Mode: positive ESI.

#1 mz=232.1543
60.081: 11 "C3H10N+" | 74.060: 3 | 85.029: 100 "C4H5O2+" | 86.032: 5 | 144.102: 3 "C7H14NO2+" | 173.081: 17 "C8H13O4+" | 232.154: 39 "precursor".
Assignment: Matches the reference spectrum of CAR 4:0: C11H21NO4, ion [M+H]+. Class: acylcarnitine. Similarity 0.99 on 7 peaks. Elutes at 0.8 min.

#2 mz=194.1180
58.066: 20 "C3H8N+" | 89.061: 3 | 109.959: 14 | 135.044: 58 "C8H7O2+" | 136.050: 5 | 149.073: 4 | 149.964: 3 | 154.942: 7 | 170.917: 4 | 170.975: 5 | 172.953: 25 | 188.925: 15 | 190.964: 8 | 194.118: 100 "precursor".
Assignment: The ion is C11H16NO2+. Elutes at 0.9 min.

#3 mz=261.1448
57.071: 4 | 69.071: 4 | 84.044: 36 "C4H6NO+" | 85.029: 4 | 86.096: 100 "C5H12N+" | 87.101: 8 | 98.984: 8 | 130.052: 13 "C8H6N2+•" | 132.102: 63 "C6H14NO2+" | 133.107: 4 | 198.113: 15 "C10H16NO3+" | 244.118: 15 "C11H18NO5+" | 261.149: 16.
Assignment: [M+H]+ of gamma-Glutamylleucine (C11H20N2O5); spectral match. CC(C)CC(NC(=O)CCC(N)C(=O)O)C(=O)O No standard was run, so an isomer is possible. Belongs to Organic acids and derivatives / Carboxylic acids and derivatives. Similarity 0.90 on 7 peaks. Elutes at 1.0 min.

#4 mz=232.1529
60.082: 9 "C3H10N+" | 72.081: 21 "C4H10N+" | 74.061: 8 "C3H8NO+" | 84.082: 3 | 85.028: 67 "C4H5O2+" | 86.096: 100 "C5H12N+" | 87.101: 10 | 88.022: 3 | 118.087: 3 | 173.084: 12 | 173.963: 3 | 174.130: 3 | 185.168: 3 | 188.077: 7.
Assignment: The ion is C11H22NO4+. Likely class: Fatty Acyls. Elutes at 1.0 min.

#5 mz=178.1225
58.066: 20 "C3H8N+" | 88.022: 7 | 91.054: 15 "C7H7+" | 119.049: 48 "C8H7O+" | 120.054: 5 | 131.976: 3 | 132.960: 2 | 136.933: 1 | 152.072: 1 | 154.941: 8 | 155.977: 5 | 172.953: 33 | 174.985: 7 | 178.123: 100 "precursor".
Assignment: The ion is C11H16NO+. Likely class: Benzene and substituted derivatives. Elutes at 1.1 min.
Structure candidates for C11H16NO [M]+, most likely first: (2-formylphenyl)methyl-trimethylazanium, C[N+](C)(C)Cc1ccccc1C=O (28%) | (3-formylphenyl)methyl-trimethylazanium, C[N+](C)(C)Cc1cccc(C=O)c1 (22%) | trimethyl(phenacyl)azanium, C[N+](C)(C)CC(=O)c1ccccc1 (10%) | not listed (40%)

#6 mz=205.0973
118.065: 8 "C8H8N+" | 132.081: 4 "C9H10N+" | 144.081: 11 "C10H10N+" | 146.060: 73 "C9H8NO+" | 147.064: 9 | 159.092: 8 "C10H11N2+" | 170.060: 4 "C11H8NO+" | 188.071: 100 "C11H10NO2+" | 189.074: 17.
Assignment: [M+H]+ of Tryptophan (C11H12N2O2); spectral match. NC(Cc1c[nH]c2ccccc12)C(=O)O Could also be O=C(O)CNCc1c[nH]c2ccccc12. Belongs to Indoles and derivatives. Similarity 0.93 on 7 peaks. Elutes at 1.1 min.

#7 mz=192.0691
56.050: 27 "C3H6N+" | 58.066: 11 "C3H8N+" | 61.011: 15 "C2H5S+" | 98.060: 61 "C5H8NO+" | 102.055: 7 "C4H8NO2+" | 104.053: 100 "C4H10NS+" | 107.960: 24 | 123.966: 6 | 133.032: 36 "C5H9O2S+" | 135.044: 34 | 144.066: 84 "C6H10NO3+" | 146.064: 14 "C6H12NOS+" | 150.058: 44 "C5H12NO2S+" | 188.925: 16.
Assignment: [M+H]+ of C7H13NO3S. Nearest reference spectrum N-acetyl-dl-methionine, CSCCC(NC(C)=O)C(=O)O; the fit is partial, so an isomer is as likely. Ambiguous: CCCC(=O)NC(CS)C(=O)O fits too. Compound class: Carboxylic acids and derivatives. Elutes at 1.2 min.

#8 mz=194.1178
58.066: 16 "C3H8N+" | 89.060: 2 | 93.070: 2 | 107.051: 3 | 109.960: 8 | 135.044: 53 "C8H7O2+" | 136.048: 5 | 154.944: 2 | 170.915: 2 | 170.975: 2 | 172.953: 10 | 188.925: 6 | 190.966: 3 | 194.118: 100 "precursor".
Assignment: The ion is C11H16NO2+. Elutes at 1.4 min.
Structure candidates for C11H16NO2 [M]+, most likely first: (4-carboxyphenyl)methyl-trimethylazanium, C[N+](C)(C)Cc1ccc(C(=O)O)cc1 (15%) | C[N+](C)(C)CC(=O)c1ccc(O)cc1 (in silico) (7%) | not listed (78%)

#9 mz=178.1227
58.066: 20 "C3H8N+" | 59.074: 1 | 88.022: 5 | 91.054: 12 "C7H7+" | 119.049: 47 "C8H7O+" | 120.053: 5 | 120.081: 15 "C8H10N+" | 121.066: 2 | 131.975: 2 | 154.944: 3 | 155.977: 3 | 172.952: 14 | 174.985: 4 | 178.123: 100 "precursor".
Assignment: The ion is C11H16NO+. Likely class: Benzene and substituted derivatives. Elutes at 1.4 min.
Structure candidates for C11H16NO [M]+, most likely first: (2-formylphenyl)methyl-trimethylazanium, C[N+](C)(C)Cc1ccccc1C=O (28%) | (3-formylphenyl)methyl-trimethylazanium, C[N+](C)(C)Cc1cccc(C=O)c1 (22%) | trimethyl(phenacyl)azanium, C[N+](C)(C)CC(=O)c1ccccc1 (10%) | not listed (40%)

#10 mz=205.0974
85.028: 2 | 118.065: 7 "C8H8N+" | 132.081: 5 "C9H10N+" | 144.081: 9 "C10H10N+" | 145.076: 3 | 146.060: 58 "C9H8NO+" | 147.064: 6 | 159.092: 6 "C10H11N2+" | 170.060: 3 | 173.071: 65 "C10H9N2O+" | 174.075: 10 | 188.071: 82 "C11H10NO2+" | 189.074: 13 | 205.097: 100 "precursor".
Assignment: The ion is C11H13N2O2+. Likely class: Indoles and derivatives. Elutes at 1.5 min.

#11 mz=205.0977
103.059: 3 | 142.125: 10 | 144.083: 3 | 145.078: 3 | 146.060: 19 "C9H8NO+" | 147.065: 3 | 147.081: 8 "C10H11O+" | 159.094: 2 | 173.051: 3 | 173.071: 99 "C10H9N2O+" | 174.075: 14 | 188.071: 24 "C11H10NO2+" | 189.074: 5 | 205.097: 100 "precursor".
Assignment: C11H13N2O2+; most likely C11H12N2O2 as [M+H]+. No structure assigned. Elutes at 1.7 min.

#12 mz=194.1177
58.066: 20 "C3H8N+" | 76.040: 16 "C2H6NO2+" | 89.060: 2 | 91.054: 21 "C7H7+" | 107.050: 4 "C7H7O+" | 109.959: 9 | 135.044: 54 "C8H7O2+" | 136.048: 6 | 149.061: 2 | 171.961: 2 | 172.953: 8 | 188.928: 3 | 190.965: 2 | 194.118: 100 "precursor".
Assignment: The ion is C11H16NO2+. Elutes at 1.8 min.

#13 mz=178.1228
58.066: 17 "C3H8N+" | 88.022: 6 | 91.054: 10 "C7H7+" | 105.071: 4 "C8H9+" | 119.049: 52 "C8H7O+" | 120.054: 5 | 120.081: 7 "C8H10N+" | 154.944: 4 | 155.975: 7 | 162.057: 7 | 166.052: 4 | 172.952: 15 | 174.987: 4 | 178.123: 100 "precursor".
Assignment: The ion is C11H16NO+. Likely class: Benzene and substituted derivatives. Elutes at 1.8 min.
Structure candidates for C11H16NO [M]+, most likely first: (2-formylphenyl)methyl-trimethylazanium, C[N+](C)(C)Cc1ccccc1C=O (28%) | (3-formylphenyl)methyl-trimethylazanium, C[N+](C)(C)Cc1cccc(C=O)c1 (22%) | trimethyl(phenacyl)azanium, C[N+](C)(C)CC(=O)c1ccccc1 (10%) | not listed (40%)

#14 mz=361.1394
178.086: 9 "C10H12NO2+" | 227.118: 14 "C14H15N2O+" | 255.113: 45 "C15H15N2O2+" | 256.116: 9 | 273.123: 100 "C15H17N2O3+" | 274.126: 22 | 283.107: 39 "C16H15N2O3+" | 284.110: 9 | 301.117: 50 "C16H17N2O4+" | 302.121: 11 | 315.133: 11 "C17H19N2O4+" | 333.144: 19 "C17H21N2O5+" | 343.129: 13 "C18H19N2O5+" | 361.139: 51 "precursor".
Assignment: C18H21N2O6+; most likely C18H20N2O6 as [M+H]+. No structure assigned. Elutes at 1.9 min.
Structure candidates for C18H20N2O6 [M+H]+, most likely first: CC1=C(CCC(=O)O)C(=Cc2[nH]c(C=O)c(C)c2CCC(=O)O)NC1=O (in silico) (9%) | Cc1c(-c2[nH]c(C=O)c(CCC(=O)O)c2C)[nH]c(C=O)c1CCC(=O)O (in silico) (3%) | Cc1c(C=O)[nH]c(-c2[nH]c(C=O)c(C)c2CCC(=O)O)c1CCC(=O)O (in silico) (3%) | not listed (85%)

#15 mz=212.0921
88.076: 8 "C4H10NO+" | 91.055: 7 "C7H7+" | 124.076: 28 "C7H10NO+" | 134.062: 3 | 138.057: 3 | 151.063: 6 "C8H9NO2+•" | 152.071: 21 "C8H10NO2+" | 162.055: 8 "C9H8NO2+" | 166.086: 14 "C9H12NO2+" | 180.068: 4 | 184.100: 5 | 194.082: 12 "C10H12NO3+" | 194.118: 3 | 212.092: 100 "precursor".
Assignment: C10H14NO4+; most likely C10H13NO4 as [M+H]+. No structure assigned. Elutes at 1.9 min.

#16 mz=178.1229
58.066: 24 "C3H8N+" | 88.022: 10 | 91.054: 16 "C7H7+" | 117.071: 5 | 119.049: 57 "C8H7O+" | 120.046: 6 "C7H6NO+" | 120.054: 5 | 131.087: 3 "C10H11+" | 152.071: 7 | 154.944: 4 | 155.975: 7 | 162.055: 10 | 172.953: 15 | 178.123: 100 "precursor".
Assignment: The ion is C11H16NO+. Likely class: Benzene and substituted derivatives. Elutes at 2.0 min.
Structure candidates for C11H16NO [M]+, most likely first: (2-formylphenyl)methyl-trimethylazanium, C[N+](C)(C)Cc1ccccc1C=O (28%) | (3-formylphenyl)methyl-trimethylazanium, C[N+](C)(C)Cc1cccc(C=O)c1 (22%) | trimethyl(phenacyl)azanium, C[N+](C)(C)CC(=O)c1ccccc1 (10%) | not listed (40%)

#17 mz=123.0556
56.965: 15 | 67.055: 2 "C5H7+" | 70.013: 7 | 79.018: 51 "C5H3O+" | 80.050: 10 "C5H6N+" | 81.014: 2 | 81.071: 2 | 88.023: 40 | 90.021: 2 | 95.049: 5 | 95.086: 2 | 96.044: 6 "C5H6NO+" | 97.029: 2 | 123.055: 100 "precursor".
Assignment: C6H7N2O+; most likely C6H6N2O as [M+H]+. No structure assigned. Likely class: Pyridines and derivatives. Elutes at 2.2 min.
Structure candidates for C6H6N2O [M+H]+, most likely first: Nicotinamide, NC(=O)c1cccnc1 (36%) | not listed (64%)

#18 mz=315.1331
210.091: 23 "C14H12NO+" | 227.118: 100 "C14H15N2O+" | 228.121: 21 | 253.133: 18 "C16H17N2O+" | 255.112: 80 "C15H15N2O2+" | 256.117: 14 | 269.128: 58 "C16H17N2O2+" | 270.137: 12 "C16H18N2O2+•" | 272.115: 22 "C15H16N2O3+•" | 287.138: 54 "C16H19N2O3+" | 288.142: 13 | 297.122: 37 "C17H17N2O3+" | 298.131: 11 "C17H18N2O3+•" | 315.133: 24 "precursor".
Assignment: C17H19N2O4+; most likely C17H18N2O4 as [M+H]+. No structure assigned. Likely class: Tetrapyrroles and derivatives. Elutes at 2.3 min.
Structure candidates for C17H18N2O4 [M+H]+, most likely first: C=CC1=C(C)C(=O)NC1=Cc1[nH]c(C=O)c(CCC(=O)O)c1C (18%) | C=CC1=C(C)C(=Cc2[nH]c(C=O)c(CCC(=O)O)c2C)NC1=O (9%) | not listed (73%)

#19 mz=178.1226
58.066: 23 "C3H8N+" | 81.071: 7 "C6H9+" | 88.023: 8 | 91.054: 17 "C7H7+" | 105.071: 5 | 119.049: 50 "C8H7O+" | 119.086: 6 "C9H11+" | 120.054: 4 | 133.103: 5 | 138.092: 11 "C8H12NO+" | 155.977: 7 | 162.055: 10 | 172.955: 9 | 178.123: 100 "precursor".
Assignment: The ion is C11H16NO+. Elutes at 2.4 min.
Structure candidates for C11H16NO [M]+, most likely first: (2-formylphenyl)methyl-trimethylazanium, C[N+](C)(C)Cc1ccccc1C=O (16%) | trimethyl(phenacyl)azanium, C[N+](C)(C)CC(=O)c1ccccc1 (9%) | (3-formylphenyl)methyl-trimethylazanium, C[N+](C)(C)Cc1cccc(C=O)c1 (6%) | not listed (69%)

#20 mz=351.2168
67.055: 40 "C5H7+" | 71.086: 32 | 81.071: 48 "C6H9+" | 93.070: 39 "C7H9+" | 95.085: 38 "C7H11+" | 101.060: 33 "C5H9O2+" | 105.071: 40 "C8H9+" | 121.066: 41 | 131.087: 34 | 151.112: 35 | 181.086: 42 | 269.190: 36 | 315.195: 83 "C20H27O3+" | 333.205: 100 "C20H29O4+".
Assignment: Level 3: related to the [M+H-H2O]+ ion of Prostaglandin A1, CCCCCC(O)C=CC1C=CC(=O)C1CCCCCCC(=O)O, with +O2 (+31.9898 Da). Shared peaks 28, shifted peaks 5. Ion formula C20H31O5+. The link is tentative. Elutes at 2.4 min.

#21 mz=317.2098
67.055: 28 "C5H7+" | 71.086: 47 "C5H11+" | 81.070: 44 "C6H9+" | 91.055: 25 "C7H7+" | 99.081: 27 "C6H11O+" | 117.071: 32 | 119.086: 27 "C9H11+" | 143.087: 24 | 151.112: 91 "C10H15O+" | 185.099: 23 | 201.131: 24 | 203.107: 32 "C13H15O2+" | 299.199: 37 "C20H27O2+" | 317.211: 100 "precursor".
Assignment: The ion is C20H29O3+. Elutes at 2.5 min.

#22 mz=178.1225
58.066: 23 "C3H8N+" | 69.070: 14 "C5H9+" | 81.071: 5 "C6H9+" | 88.023: 8 | 91.055: 22 "C7H7+" | 95.050: 5 "C6H7O+" | 105.070: 7 "C8H9+" | 119.049: 54 "C8H7O+" | 119.087: 8 | 120.054: 5 | 133.103: 9 | 155.975: 8 | 172.955: 6 | 178.123: 100 "precursor".
Assignment: C11H16NO+; most likely C11H15NO as [M+H]+. No structure assigned. Elutes at 2.6 min.

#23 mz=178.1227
58.066: 26 "C3H8N+" | 88.022: 10 | 91.054: 28 "C7H7+" | 95.049: 7 "C6H7O+" | 105.071: 6 | 117.070: 7 "C9H9+" | 119.049: 55 "C8H7O+" | 119.087: 12 | 133.101: 27 "C10H13+" | 135.082: 6 | 143.088: 7 | 155.975: 9 | 161.096: 17 "C11H13O+" | 178.123: 100 "precursor".
Assignment: The ion is C11H16NO+. Elutes at 2.8 min.
Structure candidates for C11H16NO [M]+, most likely first: (3-formylphenyl)methyl-trimethylazanium, C[N+](C)(C)Cc1cccc(C=O)c1 (8%) | (2-formylphenyl)methyl-trimethylazanium, C[N+](C)(C)Cc1ccccc1C=O (5%) | not listed (87%)

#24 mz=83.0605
56.050: 100 "C3H6N+" | 57.053: 4 | 83.060: 43 "precursor".
Assignment: C4H7N2+; most likely C4H6N2 as [M+H]+. No structure assigned. Elutes at 3.0 min.
Structure candidates for C4H6N2 [M+H]+, most likely first: Fomepizole, Cc1cn[nH]c1 (39%) | 4-methylimidazole, Cc1cnc[nH]1 (9%) | not listed (52%)

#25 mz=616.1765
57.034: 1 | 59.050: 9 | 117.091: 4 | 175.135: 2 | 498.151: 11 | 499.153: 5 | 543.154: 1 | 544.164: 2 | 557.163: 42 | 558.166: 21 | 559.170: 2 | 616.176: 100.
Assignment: Unknown. Elutes at 3.0 min.

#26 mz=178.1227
57.034: 22 "C3H5O+" | 58.066: 20 "C3H8N+" | 88.022: 7 | 91.054: 17 "C7H7+" | 95.086: 3 "C7H11+" | 105.071: 2 "C8H9+" | 119.049: 48 "C8H7O+" | 119.087: 5 | 120.054: 5 | 133.103: 6 | 151.076: 7 | 155.975: 7 | 172.954: 3 | 178.123: 100 "precursor".
Assignment: The ion is C11H16NO+. Elutes at 3.0 min.
Structure candidates for C11H16NO [M]+, most likely first: (3-formylphenyl)methyl-trimethylazanium, C[N+](C)(C)Cc1cccc(C=O)c1 (33%) | (2-formylphenyl)methyl-trimethylazanium, C[N+](C)(C)Cc1ccccc1C=O (27%) | trimethyl(phenacyl)azanium, C[N+](C)(C)CC(=O)c1ccccc1 (16%) | (4-formylphenyl)methyl-trimethylazanium, C[N+](C)(C)Cc1ccc(C=O)cc1 (4%) | not listed (20%)

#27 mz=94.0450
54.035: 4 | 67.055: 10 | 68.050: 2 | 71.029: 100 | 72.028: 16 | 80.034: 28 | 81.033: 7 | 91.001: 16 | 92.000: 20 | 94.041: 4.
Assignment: No annotation. Elutes at 3.1 min.

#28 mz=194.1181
58.066: 19 "C3H8N+" | 81.034: 4 "C5H5O+" | 81.071: 4 "C6H9+" | 107.050: 4 "C7H7O+" | 109.959: 23 | 113.964: 21 | 131.974: 11 | 135.044: 52 "C8H7O2+" | 136.049: 5 | 149.964: 4 | 153.950: 5 | 162.057: 5 | 171.961: 5 | 194.118: 100 "precursor".
Assignment: The ion is C11H16NO2+. Elutes at 3.1 min.
Structure candidates for C11H16NO2 [M]+, most likely first: (4-carboxyphenyl)methyl-trimethylazanium, C[N+](C)(C)Cc1ccc(C(=O)O)cc1 (22%) | (3-carboxyphenyl)methyl-trimethylazanium, C[N+](C)(C)Cc1cccc(C(=O)O)c1 (6%) | not listed (72%)

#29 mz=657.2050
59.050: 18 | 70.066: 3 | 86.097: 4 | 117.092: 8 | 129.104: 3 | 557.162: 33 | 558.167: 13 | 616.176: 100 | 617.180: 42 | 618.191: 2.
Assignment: Unknown. Elutes at 3.1 min.

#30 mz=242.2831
57.070: 43 "C4H9+" | 71.086: 26 "C5H11+" | 81.071: 2 | 85.101: 18 "C6H13+" | 95.086: 3 | 131.976: 3 | 159.971: 3 | 162.009: 4 | 172.954: 3 | 177.982: 5 | 242.284: 100 "precursor".
Assignment: The ion is C16H36N+. Likely class: Organonitrogen compounds. Elutes at 3.1 min.

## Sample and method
Sample origin: Mus musculus
Instrument: Q-Exactive
Preparation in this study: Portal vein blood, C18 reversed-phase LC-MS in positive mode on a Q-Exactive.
Latitude and longitude as deposited: 32.84 N, 117.26 W
Time: 6 weeks
Medium: high-fat diet
Material: portal vein blood
Genotype: LDLR knockout
Method: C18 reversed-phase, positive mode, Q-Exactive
Treatment: air (control)
Title: Mouse Blood Metabolites
